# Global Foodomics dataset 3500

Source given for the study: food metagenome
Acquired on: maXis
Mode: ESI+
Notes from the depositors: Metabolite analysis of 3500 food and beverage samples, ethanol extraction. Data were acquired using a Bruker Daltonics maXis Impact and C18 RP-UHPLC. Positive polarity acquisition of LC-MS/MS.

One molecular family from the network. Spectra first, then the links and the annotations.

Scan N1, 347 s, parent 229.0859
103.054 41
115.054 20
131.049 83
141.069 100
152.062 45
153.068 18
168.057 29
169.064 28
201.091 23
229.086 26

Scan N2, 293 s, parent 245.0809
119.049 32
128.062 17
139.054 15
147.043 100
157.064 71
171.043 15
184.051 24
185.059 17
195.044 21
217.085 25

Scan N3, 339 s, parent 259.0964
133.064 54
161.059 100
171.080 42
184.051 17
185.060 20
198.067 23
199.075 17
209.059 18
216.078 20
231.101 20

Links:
N3 vs N2: delta m/z 14.015, +CH2
N3 vs N1: delta m/z 30.011, +CH2O

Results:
N3: Level 2: Yangonin | C15H14O4 | [M+H]+ | COc1ccc(C=Cc2cc(OC)cc(=O)o2)cc1. Belongs to Kavalactones.
N2: Main product ions: 157.064 C11H9O+, 147.043 C9H7O2+. Likely formula C14H12O4 ([M+H]+, ion C14H13O4+).
N1: Assigned ions: 141.069 C11H9+, 131.049 C9H7O+. Likely formula C14H12O3 ([M+H]+, ion C14H13O3+).
